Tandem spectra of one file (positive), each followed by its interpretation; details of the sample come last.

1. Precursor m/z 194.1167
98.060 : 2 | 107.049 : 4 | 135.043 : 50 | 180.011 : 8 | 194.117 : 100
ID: Peaks explained: 135.043 C8H7O2+, 107.049 C7H7O+, 98.060 C5H8NO+. Ion formula C11H16NO2+; adduct and structure open. Retention 444 s.

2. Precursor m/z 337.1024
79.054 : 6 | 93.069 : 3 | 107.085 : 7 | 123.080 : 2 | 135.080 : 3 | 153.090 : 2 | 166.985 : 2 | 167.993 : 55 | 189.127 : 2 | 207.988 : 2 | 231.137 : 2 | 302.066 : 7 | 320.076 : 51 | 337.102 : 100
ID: Likely formula C16H20N2O2S2 ([M+H]+, ion C16H21N2O2S2+). Retention 415 s.
Ranked candidates for C16H20N2O2S2 [M+H]+: 0.18 NC(=O)CCCCCCC(=O)CSc1nc2ccccc2s1 (in silico); 0.82 not listed

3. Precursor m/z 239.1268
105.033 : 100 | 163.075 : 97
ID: Likely formula C13H18O4 ([M+H]+, ion C13H19O4+). Class: Benzene and substituted derivatives. Retention 446 s.

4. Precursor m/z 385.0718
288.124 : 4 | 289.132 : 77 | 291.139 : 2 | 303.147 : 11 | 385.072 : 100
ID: Unassigned. Retention 429 s.

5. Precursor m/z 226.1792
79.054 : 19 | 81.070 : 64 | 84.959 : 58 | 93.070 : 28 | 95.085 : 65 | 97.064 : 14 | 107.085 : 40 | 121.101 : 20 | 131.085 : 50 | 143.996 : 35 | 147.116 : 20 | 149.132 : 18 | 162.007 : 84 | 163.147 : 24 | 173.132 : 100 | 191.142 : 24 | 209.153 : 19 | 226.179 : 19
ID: Peaks explained: 173.132 C13H17+, 95.085 C7H11+. Ion formula C13H24NO2+; adduct and structure open. Retention 460 s.

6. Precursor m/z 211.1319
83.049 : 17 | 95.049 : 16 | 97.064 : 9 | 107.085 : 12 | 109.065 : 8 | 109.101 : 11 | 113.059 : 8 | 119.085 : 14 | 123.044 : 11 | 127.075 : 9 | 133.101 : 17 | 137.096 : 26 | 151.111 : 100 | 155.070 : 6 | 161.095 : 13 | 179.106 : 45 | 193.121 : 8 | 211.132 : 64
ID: Ion formula C12H19O3+; adduct and structure open. Retention 424 s.

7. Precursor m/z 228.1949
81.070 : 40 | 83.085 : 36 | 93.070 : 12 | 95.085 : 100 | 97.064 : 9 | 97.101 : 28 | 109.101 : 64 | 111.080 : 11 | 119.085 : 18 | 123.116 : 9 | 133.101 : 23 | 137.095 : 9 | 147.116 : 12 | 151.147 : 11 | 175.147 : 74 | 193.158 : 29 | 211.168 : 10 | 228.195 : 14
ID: Ion formula C13H26NO2+; adduct and structure open. Retention 494 s.

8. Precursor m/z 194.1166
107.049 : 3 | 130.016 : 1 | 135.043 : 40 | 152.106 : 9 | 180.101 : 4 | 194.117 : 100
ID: Ion formula C11H16NO2+; adduct and structure open. Retention 433 s.
Ranked candidates for C11H16NO2 [M]+: 0.15 (4-carboxyphenyl)methyl-trimethylazanium, C[N+](C)(C)Cc1ccc(C(=O)O)cc1; 0.07 C[N+](C)(C)CC(=O)c1ccc(O)cc1 (in silico); 0.78 not listed

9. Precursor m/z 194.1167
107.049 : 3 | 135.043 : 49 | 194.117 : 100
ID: Ion formula C11H16NO2+; adduct and structure open. Retention 422 s.

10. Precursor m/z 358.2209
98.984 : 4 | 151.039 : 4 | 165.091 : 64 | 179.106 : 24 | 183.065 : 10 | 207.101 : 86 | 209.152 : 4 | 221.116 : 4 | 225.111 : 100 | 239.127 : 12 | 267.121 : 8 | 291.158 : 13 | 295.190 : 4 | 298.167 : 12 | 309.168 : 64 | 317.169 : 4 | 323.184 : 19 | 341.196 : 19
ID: Fragments: 309.168 C17H25O5+, 225.111 C12H17O4+, 165.091 C10H13O2+. Likely formula C18H28O6 ([M+NH4]+, ion C18H32NO6+). Retention 558 s.

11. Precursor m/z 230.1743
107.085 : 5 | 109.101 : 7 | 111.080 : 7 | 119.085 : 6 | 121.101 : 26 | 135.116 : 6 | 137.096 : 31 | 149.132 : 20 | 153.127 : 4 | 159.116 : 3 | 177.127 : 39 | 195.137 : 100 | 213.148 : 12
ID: Peaks explained: 195.137 C12H19O2+, 177.127 C12H17O+. Likely formula C12H20O3 ([M+NH4]+, ion C12H24NO3+). Class: Lactones. Retention 407 s.

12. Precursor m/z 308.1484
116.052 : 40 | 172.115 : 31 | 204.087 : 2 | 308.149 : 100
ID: Formula C17H25NS2 ([M+H]+), rings plus double bonds: 6. No structure assigned. Retention 504 s.

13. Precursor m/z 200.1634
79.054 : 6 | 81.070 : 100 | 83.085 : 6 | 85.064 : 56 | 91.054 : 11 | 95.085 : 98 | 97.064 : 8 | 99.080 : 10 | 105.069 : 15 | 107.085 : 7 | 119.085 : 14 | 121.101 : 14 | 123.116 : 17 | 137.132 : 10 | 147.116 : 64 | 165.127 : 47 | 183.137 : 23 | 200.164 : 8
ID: Ion formula C11H22NO2+; adduct and structure open. Retention 458 s.

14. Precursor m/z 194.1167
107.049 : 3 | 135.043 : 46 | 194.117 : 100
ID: Peaks explained: 135.043 C8H7O2+, 107.049 C7H7O+. Ion formula C11H16NO2+; adduct and structure open. Retention 449 s.

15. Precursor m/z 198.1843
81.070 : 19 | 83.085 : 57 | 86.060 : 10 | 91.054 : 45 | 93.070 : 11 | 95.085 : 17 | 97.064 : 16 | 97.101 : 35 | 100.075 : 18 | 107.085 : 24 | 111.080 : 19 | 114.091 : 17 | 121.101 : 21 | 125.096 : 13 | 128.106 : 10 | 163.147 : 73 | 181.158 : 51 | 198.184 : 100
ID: Assigned ions: 181.158 C12H21O+, 163.147 C12H19+, 121.101 C9H13+, 107.085 C8H11+, 97.101 C7H13+, 83.085 C6H11+. Level 3: related to the [M+H-H2O]+ ion of 3-hydroxylauric acid, CCCCCCCCCC(O)CC(=O)O, with +HN -O (-0.9840 Da). That gives C12H24NO+. Most simply O replaced by NH (such as acid to amide), position undetermined. Treat the relationship as a lead only. Retention 543 s.

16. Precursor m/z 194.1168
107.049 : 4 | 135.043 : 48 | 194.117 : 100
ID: Ion formula C11H16NO2+; adduct and structure open. Retention 427 s.

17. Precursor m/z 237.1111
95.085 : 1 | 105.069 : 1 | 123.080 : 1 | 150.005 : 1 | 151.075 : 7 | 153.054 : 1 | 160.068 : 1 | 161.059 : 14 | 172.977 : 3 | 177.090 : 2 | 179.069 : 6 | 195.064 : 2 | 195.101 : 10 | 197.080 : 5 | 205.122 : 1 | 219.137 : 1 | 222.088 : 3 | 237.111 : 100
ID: Likely formula C13H16O4 ([M+H]+, ion C13H17O4+). Retention 539 s.

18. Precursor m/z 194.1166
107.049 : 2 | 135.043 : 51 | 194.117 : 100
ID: Assigned ions: 135.043 C8H7O2+, 107.049 C7H7O+. Ion formula C11H16NO2+; adduct and structure open. Retention 460 s.

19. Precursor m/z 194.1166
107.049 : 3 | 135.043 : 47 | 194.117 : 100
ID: Fragments: 135.043 C8H7O2+, 107.049 C7H7O+. Ion formula C11H16NO2+; adduct and structure open. Retention 470 s.

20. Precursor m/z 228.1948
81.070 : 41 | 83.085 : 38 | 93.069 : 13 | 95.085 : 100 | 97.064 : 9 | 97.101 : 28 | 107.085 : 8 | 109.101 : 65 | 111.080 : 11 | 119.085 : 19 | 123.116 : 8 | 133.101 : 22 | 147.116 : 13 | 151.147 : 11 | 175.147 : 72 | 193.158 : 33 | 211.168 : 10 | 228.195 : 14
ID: Peaks explained: 175.147 C13H19+, 109.101 C8H13+, 95.085 C7H11+. Ion formula C13H26NO2+; adduct and structure open. Retention 489 s.

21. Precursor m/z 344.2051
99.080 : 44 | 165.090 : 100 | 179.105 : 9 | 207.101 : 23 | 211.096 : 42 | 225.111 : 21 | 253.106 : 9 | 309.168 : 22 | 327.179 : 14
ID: Fragment formulas: 211.096 C11H15O4+, 165.090 C10H13O2+, 99.080 C6H11O+. Likely formula C17H26O6 ([M+NH4]+, ion C17H30NO6+). Retention 465 s.

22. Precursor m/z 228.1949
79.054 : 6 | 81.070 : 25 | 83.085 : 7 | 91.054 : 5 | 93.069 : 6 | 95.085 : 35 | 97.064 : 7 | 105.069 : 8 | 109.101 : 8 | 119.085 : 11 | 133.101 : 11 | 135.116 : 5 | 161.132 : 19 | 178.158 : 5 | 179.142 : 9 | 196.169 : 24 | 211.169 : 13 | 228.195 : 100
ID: Assigned ions: 196.169 C12H22NO+, 95.085 C7H11+, 81.070 C6H9+. Likely formula C13H25NO2 ([M+H]+, ion C13H26NO2+). Retention 511 s.

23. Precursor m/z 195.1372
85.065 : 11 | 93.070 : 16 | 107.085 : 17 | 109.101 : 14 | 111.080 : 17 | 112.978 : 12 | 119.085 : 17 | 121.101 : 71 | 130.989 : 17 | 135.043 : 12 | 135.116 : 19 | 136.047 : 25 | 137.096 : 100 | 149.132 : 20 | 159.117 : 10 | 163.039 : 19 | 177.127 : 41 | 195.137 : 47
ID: Ion formula C12H19O2+; adduct and structure open. Retention 407 s.

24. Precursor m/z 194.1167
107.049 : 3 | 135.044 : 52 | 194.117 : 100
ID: Assigned ions: 135.044 C8H7O2+, 107.049 C7H7O+. Ion formula C11H16NO2+; adduct and structure open. Retention 438 s.

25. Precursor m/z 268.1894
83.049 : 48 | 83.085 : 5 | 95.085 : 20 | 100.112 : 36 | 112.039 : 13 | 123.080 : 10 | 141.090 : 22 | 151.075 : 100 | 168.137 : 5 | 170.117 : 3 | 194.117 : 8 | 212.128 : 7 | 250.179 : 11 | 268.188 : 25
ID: Assigned ions: 151.075 C9H11O2+, 83.049 C5H7O+. Ion formula C15H26NO3+; adduct and structure open. Retention 472 s.

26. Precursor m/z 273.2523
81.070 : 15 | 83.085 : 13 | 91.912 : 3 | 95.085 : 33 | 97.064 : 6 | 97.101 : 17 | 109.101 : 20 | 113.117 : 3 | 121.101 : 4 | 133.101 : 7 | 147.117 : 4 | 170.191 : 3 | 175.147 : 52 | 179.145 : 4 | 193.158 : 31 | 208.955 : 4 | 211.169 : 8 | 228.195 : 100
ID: Ion formula C15H33N2O2+; adduct and structure open. Another ion of the same compound would help confirm this. Retention 493 s.

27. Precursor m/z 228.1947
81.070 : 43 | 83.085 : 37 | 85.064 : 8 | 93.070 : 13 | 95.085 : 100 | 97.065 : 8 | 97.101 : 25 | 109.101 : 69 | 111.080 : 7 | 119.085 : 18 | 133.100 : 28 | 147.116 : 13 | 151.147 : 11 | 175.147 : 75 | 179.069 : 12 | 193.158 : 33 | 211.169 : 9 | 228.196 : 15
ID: Ion formula C13H26NO2+; adduct and structure open. Class: Fatty Acyls. Retention 477 s.

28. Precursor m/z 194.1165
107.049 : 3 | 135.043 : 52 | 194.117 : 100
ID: Fragments: 135.043 C8H7O2+, 107.049 C7H7O+. Ion formula C11H16NO2+; adduct and structure open. Retention 455 s.

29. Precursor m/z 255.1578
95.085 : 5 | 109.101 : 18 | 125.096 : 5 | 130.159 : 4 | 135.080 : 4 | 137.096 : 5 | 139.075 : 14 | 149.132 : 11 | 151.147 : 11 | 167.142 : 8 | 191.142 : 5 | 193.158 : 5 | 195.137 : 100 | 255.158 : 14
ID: Likely formula C14H22O4 ([M+H]+, ion C14H23O4+). Retention 507 s.

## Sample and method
Source given for the study: environmental samples
Acquired on: Q Exactive
Extract: solid phase extraction (PPL), methanol
Material: soil dissolved organic matter
Method: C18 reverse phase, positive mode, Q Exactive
Setting: Amazon rain-forest soil
Data set: Soil DOM
